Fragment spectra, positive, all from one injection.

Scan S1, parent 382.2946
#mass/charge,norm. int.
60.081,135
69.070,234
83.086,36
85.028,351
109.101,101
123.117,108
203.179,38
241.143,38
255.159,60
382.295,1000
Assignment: Level 3: CAR 15:2 | C22H39NO4 | [M+H]+. Double-bond position and branching are not determined. Retention time: 13.5 min.
Peak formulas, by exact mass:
  60.081 C3H10N+
  69.070 C5H9+
  83.086 C6H11+
  85.028 C4H5O2+
  109.101 C8H13+
  123.117 C9H15+
  203.179 C15H23+
  241.143 C13H21O4+
  255.159 C14H23O4+
  382.295 C22H40NO4+ precursor

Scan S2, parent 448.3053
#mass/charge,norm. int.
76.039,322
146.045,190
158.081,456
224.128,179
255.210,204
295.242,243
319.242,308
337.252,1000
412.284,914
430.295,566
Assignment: The ion is C26H42NO5+. Class: Steroids and steroid derivatives. Retention time: 13.3 min.
Peak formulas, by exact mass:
  76.039 C2H6NO2+
  146.045 C5H8NO4+
  158.081 C7H12NO3+
  224.128 C12H18NO3+
  255.210 C19H27+
  295.242 C22H31+
  319.242 C24H31+
  337.252 C24H33O+
  412.284 C26H38NO3+ (2 H2O lost)
  430.295 C26H40NO4+ (H2O lost)

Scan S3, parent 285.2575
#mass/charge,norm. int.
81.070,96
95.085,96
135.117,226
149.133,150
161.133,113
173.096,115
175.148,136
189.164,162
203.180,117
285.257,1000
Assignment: The ion is C21H33+. Retention time: 13.5 min.
Peak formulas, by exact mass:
  81.070 C6H9+
  95.085 C7H11+
  135.117 C10H15+
  149.133 C11H17+
  161.133 C12H17+
  175.148 C13H19+
  189.164 C14H21+ (C7H12 lost)
  203.180 C15H23+ (C6H10 lost)
  285.257 C21H33+ precursor
Chance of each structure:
  pregnanediol, CC(O)C1CCC2C3CCC4CC(O)CCC4(C)C3CCC12C as [M+H-2H2O]+: 0.30
  C=C1CCC(=CC=C2CCCC3(C)C(C)CCC23)CC1C as [M+H]+: 0.06
  bolasterone m, CC1CC2CC(O)CCC2(C)C2CCC3(C)C(CCC3(C)O)C12 as [M+H-2H2O]+: 0.03
  something else: 0.61

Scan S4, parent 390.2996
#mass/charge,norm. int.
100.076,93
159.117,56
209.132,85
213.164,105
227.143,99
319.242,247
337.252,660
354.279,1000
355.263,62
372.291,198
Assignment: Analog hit: glycocholic acid | CC(CCC(=O)NCC(=O)O)C1CCC2C3C(O)CC4CC(O)CCC4(C)C3CC(O)C12C | [M+H-H2O]+ | delta -58.0055 | -C2H2O2. Ion formula C24H40NO3+. Treat the relationship as a lead only. Retention time: 13.3 min.
Peak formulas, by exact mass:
  100.076 C5H10NO+
  159.117 C12H15+
  209.132 C16H17+
  213.164 C16H21+
  319.242 C24H31+ (H9NO3 lost)
  337.252 C24H33O+ (2 H2O + NH3 lost)
  354.279 C24H36NO+ (2 H2O lost)
  355.263 C24H35O2+ (H2O + NH3 lost)
  372.291 C24H38NO2+ (H2O lost)

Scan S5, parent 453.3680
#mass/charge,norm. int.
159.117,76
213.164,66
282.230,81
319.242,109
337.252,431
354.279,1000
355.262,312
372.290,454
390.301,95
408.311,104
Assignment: The ion is C26H49N2O4+. Retention time: 13.3 min.
Peak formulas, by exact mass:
  159.117 C12H15+
  213.164 C16H21+
  354.279 C24H36NO+ (C2H13NO3 lost)
  372.290 C24H38NO2+ (C2H11NO2 lost)
  390.301 C24H40NO3+ (C2H9NO lost)
  408.311 C24H42NO4+ (C2H7N lost)

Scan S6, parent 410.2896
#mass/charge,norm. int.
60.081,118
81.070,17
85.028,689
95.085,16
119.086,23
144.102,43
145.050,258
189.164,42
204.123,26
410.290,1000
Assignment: acylcarnitine; CAR 16:3;O; C23H39NO5; [M+H]+. Retention time: 13.4 min.
Peak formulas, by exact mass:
  60.081 C3H10N+
  85.028 C4H5O2+
  144.102 C7H14NO2+
  145.050 C6H9O4+
  189.164 C14H21+
  410.290 C23H40NO5+ precursor

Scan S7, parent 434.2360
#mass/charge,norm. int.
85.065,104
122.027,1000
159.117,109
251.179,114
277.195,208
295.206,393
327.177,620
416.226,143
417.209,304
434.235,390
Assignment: The ion is C24H36NO4S+. Retention time: 13.4 min.
Peak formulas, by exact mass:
  85.065 C5H9O+
  122.027 C3H8NO2S+
  159.117 C12H15+
  251.179 C19H23+
  277.195 C21H25+
  295.206 C21H27O+
  327.177 C21H27OS+
  416.226 C24H34NO3S+ (H2O lost)
  417.209 C24H33O4S+ (NH3 lost)
  434.235 C24H36NO4S+ precursor

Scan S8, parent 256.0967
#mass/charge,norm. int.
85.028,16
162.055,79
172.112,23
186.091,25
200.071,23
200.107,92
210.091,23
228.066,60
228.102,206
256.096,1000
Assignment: The ion is C15H14NO3+. Retention time: 13.4 min.
Peak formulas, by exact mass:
  85.028 C4H5O2+
  162.055 C9H8NO2+ (C6H6O lost)
  172.112 C12H14N+ (C3O3 lost)
  186.091 C12H12NO+ (C3H2O2 lost)
  200.071 C12H10NO2+ (C3H4O lost)
  200.107 C13H14NO+ (C2O2 lost)
  210.091 C14H12NO+ (CH2O2 lost)
  228.066 C13H10NO3+ (C2H4 lost)
  228.102 C14H14NO2+ (CO lost)
  256.096 C15H14NO3+ precursor

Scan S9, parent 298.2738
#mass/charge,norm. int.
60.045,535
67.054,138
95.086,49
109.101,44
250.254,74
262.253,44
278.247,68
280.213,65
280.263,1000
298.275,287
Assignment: The ion is C18H36NO2+. Retention time: 13.5 min.
Peak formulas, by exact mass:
  60.045 C2H6NO+
  67.054 C5H7+
  95.086 C7H11+
  109.101 C8H13+
  250.254 C17H32N+ (CH4O2 lost)
  262.253 C18H32N+ (2 H2O lost)
  280.263 C18H34NO+ (H2O lost)
  298.275 C18H36NO2+ precursor

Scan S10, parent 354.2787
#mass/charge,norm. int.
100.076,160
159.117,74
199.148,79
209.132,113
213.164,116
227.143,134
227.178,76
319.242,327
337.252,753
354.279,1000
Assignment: The ion is C24H36NO+. Class: Steroids and steroid derivatives. Co-elutes with S4, which gives this ion as a fragment: possibly formed in the source. Retention time: 13.4 min.
Peak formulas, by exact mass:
  100.076 C5H10NO+
  159.117 C12H15+
  199.148 C15H19+
  209.132 C16H17+
  213.164 C16H21+
  227.143 C16H19O+
  227.178 C17H23+
  319.242 C24H31+ (H2O + NH3 lost)
  337.252 C24H33O+ (NH3 lost)
  354.279 C24H36NO+ precursor

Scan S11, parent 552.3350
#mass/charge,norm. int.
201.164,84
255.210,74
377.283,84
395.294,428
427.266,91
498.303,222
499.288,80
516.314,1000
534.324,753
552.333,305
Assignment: The ion is C30H50NO6S+. Retention time: 13.4 min.
Peak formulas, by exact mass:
  201.164 C15H21+
  255.210 C19H27+
  377.283 C27H37O+
  395.294 C27H39O2+
  427.266 C27H39O2S+
  498.303 C30H44NO3S+ (3 H2O lost)
  499.288 C30H43O4S+ (2 H2O + NH3 lost)
  516.314 C30H46NO4S+ (2 H2O lost)
  534.324 C30H48NO5S+ (H2O lost)
  552.333 C30H50NO6S+ precursor

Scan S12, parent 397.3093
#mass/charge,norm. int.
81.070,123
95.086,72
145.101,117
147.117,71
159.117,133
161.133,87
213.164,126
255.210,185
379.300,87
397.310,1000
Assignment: The ion is best explained as C27H41O2+. Retention time: 13.5 min.
Peak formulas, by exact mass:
  81.070 C6H9+
  95.086 C7H11+
  145.101 C11H13+
  147.117 C11H15+
  159.117 C12H15+
  161.133 C12H17+
  213.164 C16H21+
  255.210 C19H27+
  379.300 C27H39O+ (H2O lost)
  397.310 C27H41O2+ precursor

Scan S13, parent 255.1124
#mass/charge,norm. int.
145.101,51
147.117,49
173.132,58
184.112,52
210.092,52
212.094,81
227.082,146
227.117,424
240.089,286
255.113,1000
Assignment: Likely formula C15H14N2O2 ([M+H]+, ion C15H15N2O2+). Retention time: 13.3 min.
Peak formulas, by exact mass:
  145.101 C11H13+
  184.112 C13H14N+ (C2HNO2 lost)
  210.092 C14H12NO+ (CH3NO lost)
  212.094 C13H12N2O+•
  227.082 C13H11N2O2+ (C2H4 lost)
  227.117 C14H15N2O+ (CO lost)
  240.089 C14H12N2O2+•
  255.113 C15H15N2O2+ precursor

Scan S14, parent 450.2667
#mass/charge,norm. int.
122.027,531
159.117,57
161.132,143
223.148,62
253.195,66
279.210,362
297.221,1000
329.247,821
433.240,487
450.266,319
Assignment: The ion is C25H40NO4S+. Class: Steroids and steroid derivatives. Retention time: 13.5 min.
Peak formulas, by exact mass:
  122.027 C3H8NO2S+
  159.117 C12H15+
  161.132 C12H17+
  223.148 C17H19+
  253.195 C19H25+
  279.210 C21H27+
  297.221 C21H29O+
  329.247 C22H33O2+
  433.240 C25H37O4S+ (NH3 lost)
  450.266 C25H40NO4S+ precursor

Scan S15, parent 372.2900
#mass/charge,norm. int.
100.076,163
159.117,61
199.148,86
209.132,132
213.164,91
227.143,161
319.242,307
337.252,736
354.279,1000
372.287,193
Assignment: The ion is C24H38NO2+. Class: Steroids and steroid derivatives. Retention time: 13.3 min.
Peak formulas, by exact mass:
  100.076 C5H10NO+
  159.117 C12H15+
  199.148 C15H19+
  213.164 C16H21+
  227.143 C16H19O+
  319.242 C24H31+ (2 H2O + NH3 lost)
  337.252 C24H33O+ (H2O + NH3 lost)
  354.279 C24H36NO+ (H2O lost)
  372.287 C24H38NO2+ precursor

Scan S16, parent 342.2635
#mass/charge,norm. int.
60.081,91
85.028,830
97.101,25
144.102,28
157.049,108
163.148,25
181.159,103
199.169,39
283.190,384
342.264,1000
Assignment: Level 3: CAR 12:1 | C19H35NO4 | [M+H]+. Retention time: 13.4 min.
Peak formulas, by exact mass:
  60.081 C3H10N+
  85.028 C4H5O2+
  157.049 C7H9O4+
  181.159 C12H21O+
  199.169 C12H23O2+
  283.190 C16H27O4+ (C3H9N lost)
  342.264 C19H36NO4+ precursor

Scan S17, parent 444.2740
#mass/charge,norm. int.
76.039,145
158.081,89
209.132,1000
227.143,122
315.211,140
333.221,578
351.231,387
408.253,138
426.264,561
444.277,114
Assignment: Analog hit: glycocholic acid | CC(CCC(=O)NCC(=O)O)C1CCC2C3C(O)CC4CC(O)CCC4(C)C3CC(O)C12C | [M+H-2H2O]+ | delta +13.9793 | +O -H2. That gives C26H38NO5+. Treat the relationship as a lead only. Retention time: 13.3 min.
Peak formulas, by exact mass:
  76.039 C2H6NO2+
  158.081 C7H12NO3+
  209.132 C16H17+
  227.143 C16H19O+
  333.221 C24H29O+
  351.231 C24H31O2+ (C2H7NO3 lost)
  426.264 C26H36NO4+ (H2O lost)
  444.277 C26H38NO5+ precursor

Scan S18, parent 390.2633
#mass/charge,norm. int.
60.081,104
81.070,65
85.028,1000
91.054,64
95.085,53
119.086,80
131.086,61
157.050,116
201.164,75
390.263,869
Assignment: The ion is C23H36NO4+. Class: Fatty Acyls. Retention time: 13.4 min.
Peak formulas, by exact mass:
  60.081 C3H10N+
  81.070 C6H9+
  85.028 C4H5O2+
  91.054 C7H7+
  95.085 C7H11+
  119.086 C9H11+
  131.086 C10H11+
  157.050 C7H9O4+
  201.164 C15H21+
  390.263 C23H36NO4+ precursor

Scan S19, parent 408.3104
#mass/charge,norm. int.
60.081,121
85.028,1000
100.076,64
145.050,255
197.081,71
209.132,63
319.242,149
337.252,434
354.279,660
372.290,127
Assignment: Ion formula probably C24H42NO4+. Retention time: 13.3 min.
Peak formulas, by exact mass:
  60.081 C3H10N+
  85.028 C4H5O2+
  100.076 C5H10NO+
  145.050 C6H9O4+
  197.081 C10H13O4+
  209.132 C16H17+
  319.242 C24H31+ (H11NO4 lost)
  337.252 C24H33O+ (H9NO3 lost)
  354.279 C24H36NO+ (3 H2O lost)
  372.290 C24H38NO2+ (2 H2O lost)

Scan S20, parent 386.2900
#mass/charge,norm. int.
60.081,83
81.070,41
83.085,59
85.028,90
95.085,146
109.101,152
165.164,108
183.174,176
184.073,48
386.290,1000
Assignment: Fragments are those of a acylcarnitine. Mass fits CAR 14:1;O, C21H39NO5, as [M+H]+. Retention time: 13.4 min.
Peak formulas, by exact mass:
  60.081 C3H10N+
  81.070 C6H9+
  83.085 C6H11+
  85.028 C4H5O2+
  95.085 C7H11+
  109.101 C8H13+
  165.164 C12H21+
  183.174 C12H23O+
  184.073 C9H12O4+•
  386.290 C21H40NO5+ precursor

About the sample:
Sample origin: Homo sapiens
Run details: method: LC-MS/MS positive, data-dependent MS2 setting IE0; material: meconium
Project: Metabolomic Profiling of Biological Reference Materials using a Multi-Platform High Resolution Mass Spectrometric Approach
